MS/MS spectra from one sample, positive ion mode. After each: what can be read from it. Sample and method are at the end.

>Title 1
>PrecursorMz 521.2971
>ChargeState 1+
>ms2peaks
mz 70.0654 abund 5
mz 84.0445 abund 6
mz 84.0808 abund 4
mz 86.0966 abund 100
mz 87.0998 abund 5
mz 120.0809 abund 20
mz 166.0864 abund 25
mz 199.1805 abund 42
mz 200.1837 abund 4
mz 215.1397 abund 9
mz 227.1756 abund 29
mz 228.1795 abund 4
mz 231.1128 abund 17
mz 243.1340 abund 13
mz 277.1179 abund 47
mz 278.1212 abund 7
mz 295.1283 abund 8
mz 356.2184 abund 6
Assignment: Likely formula C26H40N4O7 ([M+H]+, ion C26H41N4O7+). Observed at 2.9 min.
Peaks:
  356.2184 C17H30N3O5+
  295.1283 C14H19N2O5+
  277.1179 C14H17N2O4+
  243.1340 C11H19N2O4+
  231.1128 C13H15N2O2+
  227.1756 C12H23N2O2+
  215.1397 C10H19N2O3+
  199.1805 C11H23N2O+
  166.0864 C9H12NO2+
  120.0809 C8H10N+
  86.0966 C5H12N+
  84.0445 C4H6NO+
  70.0654 C4H8N+
Structure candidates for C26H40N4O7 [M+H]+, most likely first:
  CCC(C)C(N)C(=O)NC(C(=O)NC(CCC(=O)O)C(=O)NC(Cc1ccccc1)C(=O)O)C(C)CC (in silico) 11%
  CCC(C)C(N)C(=O)NC(CC(C)C)C(=O)NC(CCC(=O)O)C(=O)NC(Cc1ccccc1)C(=O)O (in silico) 4%
  CCC(C)C(NC(=O)C(N)CC(C)C)C(=O)NC(CCC(=O)O)C(=O)NC(Cc1ccccc1)C(=O)O (in silico) 4%
  none of these 81%

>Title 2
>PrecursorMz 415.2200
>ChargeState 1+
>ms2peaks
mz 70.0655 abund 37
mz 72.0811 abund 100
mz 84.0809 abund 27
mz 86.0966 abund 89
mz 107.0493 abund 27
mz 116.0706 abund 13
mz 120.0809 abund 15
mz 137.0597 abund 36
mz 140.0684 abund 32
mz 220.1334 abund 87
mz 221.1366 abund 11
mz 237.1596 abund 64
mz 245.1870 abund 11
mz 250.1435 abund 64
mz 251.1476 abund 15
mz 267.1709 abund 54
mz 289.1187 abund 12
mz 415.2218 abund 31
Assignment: Likely formula C23H30N2O5 ([M+H]+, ion C23H31N2O5+). Class: Phenols. Observed at 2.8 min.
Peaks:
  415.2218 C23H31N2O5+ precursor
  289.1187 C15H17N2O4+
  267.1709 C14H23N2O3+
  250.1435 C14H20NO3+
  245.1870 C12H25N2O3+
  237.1596 C13H21N2O2+
  220.1334 C13H18NO2+
  137.0597 C8H9O2+
  120.0809 C8H10N+
  116.0706 C5H10NO2+
  107.0493 C7H7O+
  86.0966 C5H12N+
  84.0809 C5H10N+
  72.0811 C4H10N+
  70.0655 C4H8N+
Structure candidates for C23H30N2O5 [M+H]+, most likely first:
  COc1cc(CCC(=O)NCCCCNC(=O)CCc2ccc(O)cc2)ccc1O (in silico) 21%
  none of these 79%

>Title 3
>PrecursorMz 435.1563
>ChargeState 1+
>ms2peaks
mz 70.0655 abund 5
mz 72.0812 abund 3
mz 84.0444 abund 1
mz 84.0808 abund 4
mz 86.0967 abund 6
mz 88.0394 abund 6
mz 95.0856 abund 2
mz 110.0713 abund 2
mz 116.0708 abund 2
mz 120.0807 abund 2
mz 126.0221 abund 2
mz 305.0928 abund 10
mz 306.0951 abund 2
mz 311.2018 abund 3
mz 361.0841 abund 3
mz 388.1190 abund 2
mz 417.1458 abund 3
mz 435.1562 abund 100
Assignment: Likely formula C19H28N2O6S ([M+Na]+, ion C19H28N2NaO6S+). Another ion of the same compound would help confirm this. Observed at 2.7 min.
Peaks:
  435.1562 C19H28N2NaO6S+ precursor
  417.1458 C19H26N2NaO5S+ (H2O lost)
  388.1190 C18H23NNaO5S+ (CH5NO lost)
  361.0841 C15H18N2NaO5S+ (C4H10O lost)
  305.0928 C13H18N2NaO3S+
  126.0221 C2H8NO3S+
  120.0807 C8H10N+
  116.0708 C5H10NO2+
  95.0856 C7H11+
  88.0394 C3H6NO2+
  86.0967 C5H12N+
  84.0808 C5H10N+
  84.0444 C4H6NO+
  72.0812 C4H10N+
  70.0655 C4H8N+

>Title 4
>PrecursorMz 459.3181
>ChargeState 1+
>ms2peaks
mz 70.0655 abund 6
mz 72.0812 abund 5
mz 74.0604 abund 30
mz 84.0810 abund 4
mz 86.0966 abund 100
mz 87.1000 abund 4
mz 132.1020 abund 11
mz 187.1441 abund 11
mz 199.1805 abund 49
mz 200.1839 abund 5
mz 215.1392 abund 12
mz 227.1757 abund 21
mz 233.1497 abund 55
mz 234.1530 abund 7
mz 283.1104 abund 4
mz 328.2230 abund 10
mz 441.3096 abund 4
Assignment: Likely formula C22H42N4O6 ([M+H]+, ion C22H43N4O6+). Observed at 2.8 min.
Peaks:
  328.2230 C16H30N3O4+
  233.1497 C10H21N2O4+
  227.1757 C12H23N2O2+
  215.1392 C10H19N2O3+
  199.1805 C11H23N2O+
  187.1441 C9H19N2O2+
  132.1020 C6H14NO2+
  86.0966 C5H12N+
  84.0810 C5H10N+
  74.0604 C3H8NO+
  72.0812 C4H10N+
  70.0655 C4H8N+

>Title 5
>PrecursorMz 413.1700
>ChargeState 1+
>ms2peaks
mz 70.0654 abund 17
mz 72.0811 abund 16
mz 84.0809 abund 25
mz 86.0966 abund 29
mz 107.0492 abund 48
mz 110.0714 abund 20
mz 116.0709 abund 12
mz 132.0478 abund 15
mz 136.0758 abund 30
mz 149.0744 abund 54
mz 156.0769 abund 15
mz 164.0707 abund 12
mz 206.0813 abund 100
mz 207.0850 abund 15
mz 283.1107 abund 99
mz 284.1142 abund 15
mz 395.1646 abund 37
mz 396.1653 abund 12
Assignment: Likely formula C19H28N2O6S ([M+H]+, ion C19H29N2O6S+). Observed at 2.8 min.
Peaks:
  395.1646 C19H27N2O5S+ (H2O lost)
  283.1107 C13H19N2O3S+
  206.0813 C11H12NO3+
  164.0707 C9H10NO2+
  149.0744 C5H13N2OS+
  136.0758 C8H10NO+
  132.0478 C5H10NOS+
  116.0709 C5H10NO2+
  107.0492 C7H7O+
  86.0966 C5H12N+
  84.0809 C5H10N+
  72.0811 C4H10N+
  70.0654 C4H8N+
Structure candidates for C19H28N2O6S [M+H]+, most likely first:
  CC(C)(CO)C(O)C(=O)NCCC(=O)NCCSC(=O)Cc1ccc(O)cc1 (in silico) 17%
  none of these 83%

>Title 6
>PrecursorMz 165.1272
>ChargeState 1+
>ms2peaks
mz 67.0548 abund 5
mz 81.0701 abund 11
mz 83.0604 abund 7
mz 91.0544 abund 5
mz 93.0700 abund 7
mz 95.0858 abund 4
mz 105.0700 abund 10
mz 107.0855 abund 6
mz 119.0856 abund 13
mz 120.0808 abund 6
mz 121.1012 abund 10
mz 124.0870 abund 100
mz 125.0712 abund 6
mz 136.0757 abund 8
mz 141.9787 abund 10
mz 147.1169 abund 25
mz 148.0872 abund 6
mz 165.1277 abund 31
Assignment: The ion is C11H17O+. Possibly formed in the source. Observed at 2.9 min.
Peaks:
  165.1277 C11H17O+ precursor
  147.1169 C11H15+ (H2O lost)
  119.0856 C9H11+ (C2H6O lost)
  107.0855 C8H11+ (C3H6O lost)
  105.0700 C8H9+ (C3H8O lost)
  95.0858 C7H11+ (C4H6O lost)
  93.0700 C7H9+ (C4H8O lost)
  91.0544 C7H7+ (C4H10O lost)
  81.0701 C6H9+ (C5H8O lost)
  67.0548 C5H7+ (C6H10O lost)

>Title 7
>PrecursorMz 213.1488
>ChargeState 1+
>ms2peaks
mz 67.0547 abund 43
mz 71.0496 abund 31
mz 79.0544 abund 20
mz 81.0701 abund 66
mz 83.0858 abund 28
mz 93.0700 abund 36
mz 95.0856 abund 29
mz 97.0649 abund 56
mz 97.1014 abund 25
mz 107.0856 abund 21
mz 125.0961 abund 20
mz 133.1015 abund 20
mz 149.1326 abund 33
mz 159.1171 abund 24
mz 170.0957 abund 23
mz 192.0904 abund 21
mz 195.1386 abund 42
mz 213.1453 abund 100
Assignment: Not annotated. Observed at 3.0 min.

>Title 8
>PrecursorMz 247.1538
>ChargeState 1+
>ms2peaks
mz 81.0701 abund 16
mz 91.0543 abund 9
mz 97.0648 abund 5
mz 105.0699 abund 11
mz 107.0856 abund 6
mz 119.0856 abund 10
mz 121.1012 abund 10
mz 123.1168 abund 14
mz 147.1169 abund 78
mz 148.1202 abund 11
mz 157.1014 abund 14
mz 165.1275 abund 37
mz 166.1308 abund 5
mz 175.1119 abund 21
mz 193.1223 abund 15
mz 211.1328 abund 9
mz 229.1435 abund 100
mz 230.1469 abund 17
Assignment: Likely formula C12H22O5 ([M+H]+, ion C12H23O5+). Observed at 2.9 min.
Peaks:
  229.1435 C12H21O4+ (H2O lost)
  211.1328 C12H19O3+ (2 H2O lost)
  193.1223 C12H17O2+ (3 H2O lost)
  175.1119 C12H15O+ (H8O4 lost)
  165.1275 C11H17O+ (CH6O4 lost)
  157.1014 C12H13+ (H10O5 lost)
  147.1169 C11H15+
  123.1168 C9H15+
  119.0856 C9H11+
  107.0856 C8H11+
  105.0699 C8H9+
  97.0648 C6H9O+
  91.0543 C7H7+
  81.0701 C6H9+
Structure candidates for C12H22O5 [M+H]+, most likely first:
  3-hydroxydodecanedioic acid, O=C(O)CCCCCCCCC(O)CC(=O)O 43%
  6-hydroxydodecanedioic acid, O=C(O)CCCCCC(O)CCCCC(=O)O 8%
  5-hydroxydodecanedioic acid, O=C(O)CCCCCCC(O)CCCC(=O)O 5%
  none of these 44%

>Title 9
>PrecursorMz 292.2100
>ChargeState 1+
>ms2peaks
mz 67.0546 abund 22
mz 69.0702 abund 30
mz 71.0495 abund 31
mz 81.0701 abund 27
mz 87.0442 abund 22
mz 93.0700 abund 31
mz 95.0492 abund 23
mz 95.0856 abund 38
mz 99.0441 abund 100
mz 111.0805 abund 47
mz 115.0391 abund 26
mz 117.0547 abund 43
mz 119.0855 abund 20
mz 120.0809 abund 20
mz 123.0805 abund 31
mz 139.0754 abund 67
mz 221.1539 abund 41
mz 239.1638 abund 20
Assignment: The ion is C14H30NO5+. Observed at 2.9 min.
Peaks:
  239.1638 C14H23O3+ (2 H2O + NH3 lost)
  221.1539 C14H21O2+ (H9NO3 lost)
  139.0754 C8H11O2+
  123.0805 C8H11O+
  119.0855 C9H11+
  117.0547 C5H9O3+
  115.0391 C5H7O3+
  111.0805 C7H11O+
  99.0441 C5H7O2+
  95.0856 C7H11+
  95.0492 C6H7O+
  93.0700 C7H9+
  87.0442 C4H7O2+
  81.0701 C6H9+
  71.0495 C4H7O+
  69.0702 C5H9+
  67.0546 C5H7+

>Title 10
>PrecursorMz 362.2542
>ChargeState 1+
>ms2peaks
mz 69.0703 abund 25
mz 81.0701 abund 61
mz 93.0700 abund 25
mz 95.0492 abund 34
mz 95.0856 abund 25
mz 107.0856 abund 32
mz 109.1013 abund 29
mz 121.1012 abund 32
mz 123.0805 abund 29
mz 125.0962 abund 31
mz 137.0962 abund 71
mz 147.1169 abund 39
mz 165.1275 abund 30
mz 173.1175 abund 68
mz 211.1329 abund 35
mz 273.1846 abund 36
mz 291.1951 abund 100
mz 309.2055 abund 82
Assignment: The ion is C18H36NO6+. Observed at 2.9 min.
Peaks:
  309.2055 C18H29O4+ (2 H2O + NH3 lost)
  291.1951 C18H27O3+ (H9NO3 lost)
  273.1846 C18H25O2+ (H11NO4 lost)
  173.1175 C9H17O3+
  165.1275 C11H17O+
  147.1169 C11H15+
  137.0962 C9H13O+
  125.0962 C8H13O+
  123.0805 C8H11O+
  109.1013 C8H13+
  107.0856 C8H11+
  95.0856 C7H11+
  95.0492 C6H7O+
  93.0700 C7H9+
  81.0701 C6H9+
  69.0703 C5H9+

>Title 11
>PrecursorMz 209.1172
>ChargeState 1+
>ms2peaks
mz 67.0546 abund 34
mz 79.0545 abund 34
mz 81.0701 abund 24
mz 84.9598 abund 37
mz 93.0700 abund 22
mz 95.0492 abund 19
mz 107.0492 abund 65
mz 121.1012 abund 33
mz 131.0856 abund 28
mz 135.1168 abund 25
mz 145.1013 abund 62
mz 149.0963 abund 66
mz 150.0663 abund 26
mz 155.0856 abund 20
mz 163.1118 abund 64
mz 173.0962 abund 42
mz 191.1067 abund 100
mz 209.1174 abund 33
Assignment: The ion is C12H17O3+. Observed at 2.9 min.
Peaks:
  209.1174 C12H17O3+ precursor
  191.1067 C12H15O2+ (H2O lost)
  173.0962 C12H13O+ (2 H2O lost)
  163.1118 C11H15O+ (CH2O2 lost)
  155.0856 C12H11+ (3 H2O lost)
  149.0963 C10H13O+ (C2H4O2 lost)
  145.1013 C11H13+ (CH2O2 + H2O lost)
  135.1168 C10H15+ (C2H2O3 lost)
  131.0856 C10H11+ (C2H6O3 lost)
  107.0492 C7H7O+
  95.0492 C6H7O+
  93.0700 C7H9+
  81.0701 C6H9+
  79.0545 C6H7+
  67.0546 C5H7+

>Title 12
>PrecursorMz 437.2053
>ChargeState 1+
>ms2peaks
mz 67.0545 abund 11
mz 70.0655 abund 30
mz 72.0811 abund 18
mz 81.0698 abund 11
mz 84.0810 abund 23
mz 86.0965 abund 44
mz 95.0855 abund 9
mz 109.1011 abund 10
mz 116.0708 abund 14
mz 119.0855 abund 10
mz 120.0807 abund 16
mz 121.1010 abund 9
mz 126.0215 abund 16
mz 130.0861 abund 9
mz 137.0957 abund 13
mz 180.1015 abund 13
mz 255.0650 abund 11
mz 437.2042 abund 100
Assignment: Likely formula C23H30N2O5 ([M+Na]+, ion C23H30N2NaO5+). Class: Phenols. Another ion of the same compound would help confirm this. Observed at 2.8 min.
Peaks:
  437.2042 C23H30N2NaO5+ precursor
  255.0650 C15H11O4+
  180.1015 C10H14NO2+
  137.0957 C9H13O+
  130.0861 C6H12NO2+
  120.0807 C8H10N+
  119.0855 C9H11+
  116.0708 C5H10NO2+
  109.1011 C8H13+
  95.0855 C7H11+
  86.0965 C5H12N+
  84.0810 C5H10N+
  81.0698 C6H9+
  72.0811 C4H10N+
  70.0655 C4H8N+
  67.0545 C5H7+

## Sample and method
Organism: Mus musculus
MS platform: Q Exactive
Preparation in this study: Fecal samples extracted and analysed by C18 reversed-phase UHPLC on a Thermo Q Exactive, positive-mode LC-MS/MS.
Run details: time: before sleep disruption; method: C18 RP UHPLC, Q Exactive, positive mode; treatment: sleep disruption; strain: C57BL/6N; medium: regular chow diet; latitude and longitude as deposited: 42.06 N, 87.67 W; material: feces
Data set: ONR MouseStudy
Repository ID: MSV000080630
